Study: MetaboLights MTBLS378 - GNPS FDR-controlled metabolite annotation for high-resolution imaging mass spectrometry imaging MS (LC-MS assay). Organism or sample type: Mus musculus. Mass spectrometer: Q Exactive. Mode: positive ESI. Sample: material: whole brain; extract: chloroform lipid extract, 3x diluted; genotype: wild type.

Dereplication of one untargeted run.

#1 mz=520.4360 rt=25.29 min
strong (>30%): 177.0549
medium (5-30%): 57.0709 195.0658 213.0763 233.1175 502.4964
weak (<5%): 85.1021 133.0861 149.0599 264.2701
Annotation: C32H58NO4+; most likely C32H54O4 as [M+NH4]+. No structure assigned.
Annotated peaks: 57.0709 = C4H9+; 85.1021 = C6H13+; 177.0549 = C10H9O3+; 195.0658 = C10H11O4+; 233.1175 = C14H17O3+

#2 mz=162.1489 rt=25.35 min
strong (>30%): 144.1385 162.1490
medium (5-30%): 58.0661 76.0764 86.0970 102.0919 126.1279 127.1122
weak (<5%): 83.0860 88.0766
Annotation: The ion is C8H20NO2+.
Annotated peaks: 58.0661 = C3H8N+; 76.0764 = C3H10NO+ (loss of C5H10O); 86.0970 = C5H12N+ (loss of C3H8O2); 88.0766 = C4H10NO+ (loss of C4H10O); 102.0919 = C5H12NO+ (loss of C3H8O); 126.1279 = C8H16N+ (loss of 2 H2O); 127.1122 = C8H15O+ (loss of H2O + NH3); 144.1385 = C8H18NO+ (loss of H2O); 162.1490 = precursor

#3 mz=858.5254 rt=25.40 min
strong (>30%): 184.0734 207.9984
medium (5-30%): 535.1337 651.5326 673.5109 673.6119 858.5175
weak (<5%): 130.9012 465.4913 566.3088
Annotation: C46H78NNaO10P+; most likely C46H78NO10P as [M+Na]+. No structure assigned. Likely class: Glycerophospholipids.
Annotated peaks: 207.9984 = C3H8NNaO6P+; 858.5175 = precursor

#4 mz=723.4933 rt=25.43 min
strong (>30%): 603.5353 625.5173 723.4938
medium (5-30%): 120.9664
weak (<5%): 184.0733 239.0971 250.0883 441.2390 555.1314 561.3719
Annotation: C39H73NaO8P+; most likely C39H73O8P as [M+Na]+. No structure assigned. Likely class: Glycerophospholipids.
Annotated peaks: 603.5353 = C37H72NaO4+; 625.5173 = C39H70NaO4+ (loss of H3PO4); 723.4938 = precursor

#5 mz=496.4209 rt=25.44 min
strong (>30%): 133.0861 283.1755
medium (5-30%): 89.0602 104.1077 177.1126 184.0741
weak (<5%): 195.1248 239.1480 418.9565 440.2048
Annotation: C26H58NO7+; most likely C26H54O7 as [M+NH4]+. No structure assigned.
Possible structures for C26H54O7 [M+NH4]+ (probability): 3,6,9,12,15,18-Hexaoxadotriacontan-1-ol, CCCCCCCCCCCCCCOCCOCCOCCOCCOCCOCCO (0.25); CCCCCCCCCCCCC(C)OCCOCCOCCOCCOCCOCCO (in silico) (0.07); none of these (0.68)
Annotated peaks: 283.1755 = C12H27O7+

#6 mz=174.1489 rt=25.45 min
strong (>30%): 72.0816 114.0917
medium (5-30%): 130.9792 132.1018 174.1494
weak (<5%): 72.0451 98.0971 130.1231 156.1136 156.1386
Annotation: C9H20NO2+; most likely C9H19NO2 as [M+H]+. No structure assigned.
Possible structures for C9H19NO2 [M+H]+ (probability): CC(=O)CC(C)NC(C)(C)CO (in silico) (0.14); none of these (0.86)
Annotated peaks: 72.0816 = C4H10N+; 98.0971 = C6H12N+ (loss of C3H8O2); 114.0917 = C6H12NO+ (loss of C3H8O); 132.1018 = C6H14NO2+ (loss of C3H6); 156.1386 = C9H18NO+ (loss of H2O); 174.1494 = precursor

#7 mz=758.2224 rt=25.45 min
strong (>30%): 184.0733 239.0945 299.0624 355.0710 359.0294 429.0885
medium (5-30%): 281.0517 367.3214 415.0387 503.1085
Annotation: Unknown.

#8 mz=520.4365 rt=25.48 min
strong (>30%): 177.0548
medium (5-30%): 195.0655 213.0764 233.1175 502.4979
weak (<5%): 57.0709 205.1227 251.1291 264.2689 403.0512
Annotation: C32H58NO4+; most likely C32H54O4 as [M+NH4]+. No structure assigned.
Annotated peaks: 177.0548 = C10H9O3+; 195.0655 = C10H11O4+; 205.1227 = C13H17O2+; 233.1175 = C14H17O3+; 251.1291 = C14H19O4+; 264.2689 = C18H34N+

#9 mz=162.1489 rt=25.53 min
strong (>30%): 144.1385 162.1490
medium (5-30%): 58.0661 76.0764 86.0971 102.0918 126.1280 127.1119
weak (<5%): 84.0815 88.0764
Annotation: The ion is C8H20NO2+.
Annotated peaks: 58.0661 = C3H8N+; 76.0764 = C3H10NO+ (loss of C5H10O); 86.0971 = C5H12N+ (loss of C3H8O2); 102.0918 = C5H12NO+ (loss of C3H8O); 126.1280 = C8H16N+ (loss of 2 H2O); 127.1119 = C8H15O+ (loss of H2O + NH3); 144.1385 = C8H18NO+ (loss of H2O); 162.1490 = precursor

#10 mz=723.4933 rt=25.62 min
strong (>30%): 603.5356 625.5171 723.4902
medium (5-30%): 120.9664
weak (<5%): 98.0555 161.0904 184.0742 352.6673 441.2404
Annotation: C39H73NaO8P+; most likely C39H73O8P as [M+Na]+. No structure assigned.
Annotated peaks: 625.5171 = C39H70NaO4+ (loss of H3PO4); 723.4902 = precursor

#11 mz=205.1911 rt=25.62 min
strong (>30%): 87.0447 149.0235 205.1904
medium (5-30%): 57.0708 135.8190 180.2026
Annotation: The ion is C10H25N2O2+. This ion alone may not settle the call.
Annotated peaks: 57.0708 = C4H9+; 87.0447 = C4H7O2+; 205.1904 = precursor

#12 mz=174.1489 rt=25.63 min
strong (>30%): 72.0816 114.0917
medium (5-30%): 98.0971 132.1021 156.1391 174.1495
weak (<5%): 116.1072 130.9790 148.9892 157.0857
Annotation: C9H20NO2+; most likely C9H19NO2 as [M+H]+. No structure assigned.
Possible structures for C9H19NO2 [M+H]+ (probability): CC(=O)CC(C)NC(C)(C)CO (in silico) (0.14); none of these (0.86)
Annotated peaks: 72.0816 = C4H10N+; 98.0971 = C6H12N+ (loss of C3H8O2); 114.0917 = C6H12NO+ (loss of C3H8O); 116.1072 = C6H14NO+ (loss of C3H6O); 132.1021 = C6H14NO2+ (loss of C3H6); 156.1391 = C9H18NO+ (loss of H2O); 174.1495 = precursor

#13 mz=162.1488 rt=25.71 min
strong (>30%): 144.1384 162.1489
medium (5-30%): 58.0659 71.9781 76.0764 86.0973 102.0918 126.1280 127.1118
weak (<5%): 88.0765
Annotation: The ion is C8H20NO2+.
Annotated peaks: 58.0659 = C3H8N+; 76.0764 = C3H10NO+ (loss of C5H10O); 86.0973 = C5H12N+ (loss of C3H8O2); 88.0765 = C4H10NO+ (loss of C4H10O); 102.0918 = C5H12NO+ (loss of C3H8O); 126.1280 = C8H16N+ (loss of 2 H2O); 127.1118 = C8H15O+ (loss of H2O + NH3); 144.1384 = C8H18NO+ (loss of H2O); 162.1489 = precursor

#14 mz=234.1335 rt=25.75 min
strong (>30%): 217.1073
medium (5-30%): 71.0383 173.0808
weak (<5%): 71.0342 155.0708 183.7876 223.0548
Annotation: [M+NH4]+ of C10H16O5: Lactone G (AA-DEG), O=C1CCCCC(=O)OCCOCCO1, or an isomer much like it.
Possible structures for C10H16O5 [M+NH4]+ (probability): Lactone G (AA-DEG), O=C1CCCCC(=O)OCCOCCO1 (0.45); none of these (0.55)
Annotated peaks: 173.0808 = C8H13O4+ (loss of C2H7NO); 217.1073 = C10H17O5+ (loss of NH3)

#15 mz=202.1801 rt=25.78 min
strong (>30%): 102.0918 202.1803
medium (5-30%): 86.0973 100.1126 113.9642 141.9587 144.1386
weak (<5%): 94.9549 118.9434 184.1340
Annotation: The ion is C11H24NO2+.
Possible structures (probability): Cyclohexyl isovalerate, CC(C)CC(=O)OC1CCCCC1 as [M+NH4]+ (0.18); 4-Hydroxy-1-(2-hydroxyethyl)-2,2,6,6-tetramethylpiperidine, CC1(C)CC(O)CC(C)(C)N1CCO as [M+H]+ (0.04); 2-Hexenyl 2-methylbutyrate, CCCC=CCOC(=O)C(C)CC as [M+NH4]+ (0.03); none of these (0.75)
Annotated peaks: 86.0973 = C5H12N+; 100.1126 = C6H14N+; 102.0918 = C5H12NO+; 144.1386 = C8H18NO+ (loss of C3H6O); 202.1803 = precursor

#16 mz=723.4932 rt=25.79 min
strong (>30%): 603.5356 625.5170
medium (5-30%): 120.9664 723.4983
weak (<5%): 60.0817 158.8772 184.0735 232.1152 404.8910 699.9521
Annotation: C39H73NaO8P+; most likely C39H73O8P as [M+Na]+. No structure assigned.
Annotated peaks: 625.5170 = C39H70NaO4+ (loss of H3PO4); 723.4983 = precursor

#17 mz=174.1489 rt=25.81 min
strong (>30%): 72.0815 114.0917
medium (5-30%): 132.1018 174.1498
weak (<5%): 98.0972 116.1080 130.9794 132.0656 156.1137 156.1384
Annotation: C9H20NO2+; most likely C9H19NO2 as [M+H]+. No structure assigned.
Possible structures for C9H19NO2 [M+H]+ (probability): CC(=O)CC(C)NC(C)(C)CO (in silico) (0.14); none of these (0.86)
Annotated peaks: 72.0815 = C4H10N+; 98.0972 = C6H12N+ (loss of C3H8O2); 114.0917 = C6H12NO+ (loss of C3H8O); 132.1018 = C6H14NO2+ (loss of C3H6); 156.1384 = C9H18NO+ (loss of H2O); 174.1498 = precursor

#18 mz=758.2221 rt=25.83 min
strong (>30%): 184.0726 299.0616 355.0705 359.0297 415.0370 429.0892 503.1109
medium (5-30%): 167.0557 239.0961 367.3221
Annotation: Unassigned.

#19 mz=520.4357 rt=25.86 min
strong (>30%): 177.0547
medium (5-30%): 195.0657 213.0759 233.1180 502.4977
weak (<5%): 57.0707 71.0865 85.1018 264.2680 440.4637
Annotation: C32H58NO4+; most likely C32H54O4 as [M+NH4]+. No structure assigned.
Annotated peaks: 57.0707 = C4H9+; 71.0865 = C5H11+; 177.0547 = C10H9O3+; 195.0657 = C10H11O4+; 233.1180 = C14H17O3+

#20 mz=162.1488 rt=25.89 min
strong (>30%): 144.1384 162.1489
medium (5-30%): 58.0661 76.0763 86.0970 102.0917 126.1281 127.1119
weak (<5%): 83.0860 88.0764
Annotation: The ion is C8H20NO2+.
Annotated peaks: 58.0661 = C3H8N+; 76.0763 = C3H10NO+ (loss of C5H10O); 86.0970 = C5H12N+ (loss of C3H8O2); 102.0917 = C5H12NO+ (loss of C3H8O); 126.1281 = C8H16N+ (loss of 2 H2O); 127.1119 = C8H15O+ (loss of H2O + NH3); 144.1384 = C8H18NO+ (loss of H2O); 162.1489 = precursor

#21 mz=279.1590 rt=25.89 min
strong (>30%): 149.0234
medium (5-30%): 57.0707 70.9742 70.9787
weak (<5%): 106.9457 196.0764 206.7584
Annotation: C16H23O4+; most likely C16H22O4 as [M+H]+. No structure assigned.
Possible structures for C16H22O4 [M+H]+ (probability): Dibutyl phthalate, CCCCOC(=O)c1ccccc1C(=O)OCCCC (0.30); Diisobutyl phthalate, CC(C)COC(=O)c1ccccc1C(=O)OCC(C)C (0.17); none of these (0.53)
Annotated peaks: 57.0707 = C4H9+; 149.0234 = C8H5O3+

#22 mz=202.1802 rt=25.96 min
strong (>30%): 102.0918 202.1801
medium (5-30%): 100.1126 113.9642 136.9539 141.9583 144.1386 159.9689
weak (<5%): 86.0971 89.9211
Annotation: The ion is C11H24NO2+.
Possible structures (probability): Cyclohexyl isovalerate, CC(C)CC(=O)OC1CCCCC1 as [M+NH4]+ (0.18); 4-Hydroxy-1-(2-hydroxyethyl)-2,2,6,6-tetramethylpiperidine, CC1(C)CC(O)CC(C)(C)N1CCO as [M+H]+ (0.04); 2-Hexenyl 2-methylbutyrate, CCCC=CCOC(=O)C(C)CC as [M+NH4]+ (0.03); none of these (0.75)
Annotated peaks: 86.0971 = C5H12N+; 100.1126 = C6H14N+; 102.0918 = C5H12NO+; 144.1386 = C8H18NO+ (loss of C3H6O); 202.1801 = precursor

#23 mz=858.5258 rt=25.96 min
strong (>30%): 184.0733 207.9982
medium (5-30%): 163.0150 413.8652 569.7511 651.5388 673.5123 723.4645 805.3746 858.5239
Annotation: C46H78NNaO10P+; most likely C46H78NO10P as [M+Na]+. No structure assigned. Likely class: Glycerophospholipids.
Annotated peaks: 207.9982 = C3H8NNaO6P+; 858.5239 = precursor

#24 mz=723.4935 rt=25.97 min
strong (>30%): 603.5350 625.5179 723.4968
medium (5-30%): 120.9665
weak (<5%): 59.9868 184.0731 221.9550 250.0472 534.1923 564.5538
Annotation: C39H73NaO8P+; most likely C39H73O8P as [M+Na]+. No structure assigned.
Annotated peaks: 603.5350 = C37H72NaO4+; 625.5179 = C39H70NaO4+ (loss of H3PO4); 723.4968 = precursor

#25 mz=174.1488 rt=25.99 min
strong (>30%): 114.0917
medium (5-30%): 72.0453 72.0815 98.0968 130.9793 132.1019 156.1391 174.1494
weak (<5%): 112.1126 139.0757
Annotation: C9H20NO2+; most likely C9H19NO2 as [M+H]+. No structure assigned.
Possible structures for C9H19NO2 [M+H]+ (probability): CC(=O)CC(C)NC(C)(C)CO (in silico) (0.14); none of these (0.86)
Annotated peaks: 72.0453 = C3H6NO+; 72.0815 = C4H10N+; 98.0968 = C6H12N+ (loss of C3H8O2); 114.0917 = C6H12NO+ (loss of C3H8O); 132.1019 = C6H14NO2+ (loss of C3H6); 156.1391 = C9H18NO+ (loss of H2O); 174.1494 = precursor

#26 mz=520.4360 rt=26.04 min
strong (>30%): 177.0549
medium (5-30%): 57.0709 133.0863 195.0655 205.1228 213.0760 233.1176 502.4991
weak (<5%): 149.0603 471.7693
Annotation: C32H58NO4+; most likely C32H54O4 as [M+NH4]+. No structure assigned.
Annotated peaks: 57.0709 = C4H9+; 177.0549 = C10H9O3+; 195.0655 = C10H11O4+; 205.1228 = C13H17O2+; 233.1176 = C14H17O3+

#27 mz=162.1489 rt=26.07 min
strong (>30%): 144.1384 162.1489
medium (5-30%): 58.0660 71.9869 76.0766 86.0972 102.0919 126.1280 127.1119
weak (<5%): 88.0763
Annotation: The ion is C8H20NO2+.
Annotated peaks: 58.0660 = C3H8N+; 76.0766 = C3H10NO+ (loss of C5H10O); 86.0972 = C5H12N+ (loss of C3H8O2); 102.0919 = C5H12NO+ (loss of C3H8O); 126.1280 = C8H16N+ (loss of 2 H2O); 127.1119 = C8H15O+ (loss of H2O + NH3); 144.1384 = C8H18NO+ (loss of H2O); 162.1489 = precursor

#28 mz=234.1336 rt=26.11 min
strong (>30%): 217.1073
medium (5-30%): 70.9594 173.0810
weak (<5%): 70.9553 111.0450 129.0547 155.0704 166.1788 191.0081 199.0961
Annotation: The ion is C10H20NO5+.
Annotated peaks: 173.0810 = C8H13O4+ (loss of C2H7NO); 217.1073 = C10H17O5+ (loss of NH3)

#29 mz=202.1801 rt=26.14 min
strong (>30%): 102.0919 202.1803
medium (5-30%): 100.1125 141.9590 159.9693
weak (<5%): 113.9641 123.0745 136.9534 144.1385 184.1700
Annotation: The ion is C11H24NO2+.
Possible structures (probability): Cyclohexyl isovalerate, CC(C)CC(=O)OC1CCCCC1 as [M+NH4]+ (0.18); 4-Hydroxy-1-(2-hydroxyethyl)-2,2,6,6-tetramethylpiperidine, CC1(C)CC(O)CC(C)(C)N1CCO as [M+H]+ (0.04); 2-Hexenyl 2-methylbutyrate, CCCC=CCOC(=O)C(C)CC as [M+NH4]+ (0.03); none of these (0.75)
Annotated peaks: 100.1125 = C6H14N+; 102.0919 = C5H12NO+; 144.1385 = C8H18NO+ (loss of C3H6O); 184.1700 = C11H22NO+ (loss of H2O); 202.1803 = precursor

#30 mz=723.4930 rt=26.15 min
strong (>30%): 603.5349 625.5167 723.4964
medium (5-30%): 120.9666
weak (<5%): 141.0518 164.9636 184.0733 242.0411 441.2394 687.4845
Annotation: C39H73NaO8P+; most likely C39H73O8P as [M+Na]+. No structure assigned. Likely class: Glycerophospholipids.
Annotated peaks: 603.5349 = C37H72NaO4+; 625.5167 = C39H70NaO4+ (loss of H3PO4); 723.4964 = precursor

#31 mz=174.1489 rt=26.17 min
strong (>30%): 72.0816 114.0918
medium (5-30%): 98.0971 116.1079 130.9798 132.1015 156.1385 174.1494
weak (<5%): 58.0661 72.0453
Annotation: C9H20NO2+; most likely C9H19NO2 as [M+H]+. No structure assigned.
Possible structures for C9H19NO2 [M+H]+ (probability): CC(=O)CC(C)NC(C)(C)CO (in silico) (0.14); none of these (0.86)
Annotated peaks: 58.0661 = C3H8N+; 72.0453 = C3H6NO+; 72.0816 = C4H10N+; 98.0971 = C6H12N+ (loss of C3H8O2); 114.0918 = C6H12NO+ (loss of C3H8O); 116.1079 = C6H14NO+ (loss of C3H6O); 132.1015 = C6H14NO2+ (loss of C3H6); 156.1385 = C9H18NO+ (loss of H2O); 174.1494 = precursor

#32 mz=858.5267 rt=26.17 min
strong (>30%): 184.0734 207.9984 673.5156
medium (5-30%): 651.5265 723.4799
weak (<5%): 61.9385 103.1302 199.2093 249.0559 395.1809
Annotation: C46H78NNaO10P+; most likely C46H78NO10P as [M+Na]+. No structure assigned. Likely class: Glycerophospholipids.
Annotated peaks: 207.9984 = C3H8NNaO6P+; 249.0559 = C16H9O3+

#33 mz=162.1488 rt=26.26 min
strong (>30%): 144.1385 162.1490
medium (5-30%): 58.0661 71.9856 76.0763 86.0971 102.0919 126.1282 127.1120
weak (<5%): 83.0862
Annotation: The ion is C8H20NO2+.
Annotated peaks: 58.0661 = C3H8N+; 76.0763 = C3H10NO+ (loss of C5H10O); 86.0971 = C5H12N+ (loss of C3H8O2); 102.0919 = C5H12NO+ (loss of C3H8O); 126.1282 = C8H16N+ (loss of 2 H2O); 127.1120 = C8H15O+ (loss of H2O + NH3); 144.1385 = C8H18NO+ (loss of H2O); 162.1490 = precursor

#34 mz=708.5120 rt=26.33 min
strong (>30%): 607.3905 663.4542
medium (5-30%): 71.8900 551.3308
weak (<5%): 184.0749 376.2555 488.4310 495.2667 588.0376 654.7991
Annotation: No confident match or formula.

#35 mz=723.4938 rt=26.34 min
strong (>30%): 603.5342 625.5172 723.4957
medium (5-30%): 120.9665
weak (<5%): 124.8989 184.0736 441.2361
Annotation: C39H73NaO8P+; most likely C39H73O8P as [M+Na]+. No structure assigned.
Annotated peaks: 603.5342 = C37H72NaO4+; 625.5172 = C39H70NaO4+ (loss of H3PO4); 723.4957 = precursor

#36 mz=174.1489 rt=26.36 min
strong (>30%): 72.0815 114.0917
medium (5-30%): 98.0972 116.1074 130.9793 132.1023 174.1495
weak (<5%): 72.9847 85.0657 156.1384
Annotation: C9H20NO2+; most likely C9H19NO2 as [M+H]+. No structure assigned.
Possible structures for C9H19NO2 [M+H]+ (probability): CC(=O)CC(C)NC(C)(C)CO (in silico) (0.14); none of these (0.86)
Annotated peaks: 72.0815 = C4H10N+; 98.0972 = C6H12N+ (loss of C3H8O2); 114.0917 = C6H12NO+ (loss of C3H8O); 116.1074 = C6H14NO+ (loss of C3H6O); 132.1023 = C6H14NO2+ (loss of C3H6); 174.1495 = precursor

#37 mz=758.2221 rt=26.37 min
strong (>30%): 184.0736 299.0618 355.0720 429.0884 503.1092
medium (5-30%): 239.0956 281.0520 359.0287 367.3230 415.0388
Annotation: Unassigned.

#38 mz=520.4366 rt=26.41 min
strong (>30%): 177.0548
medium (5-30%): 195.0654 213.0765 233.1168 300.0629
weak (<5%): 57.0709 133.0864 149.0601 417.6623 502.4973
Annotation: C32H58NO4+; most likely C32H54O4 as [M+NH4]+. No structure assigned.
Annotated peaks: 177.0548 = C10H9O3+; 195.0654 = C10H11O4+; 233.1168 = C14H17O3+
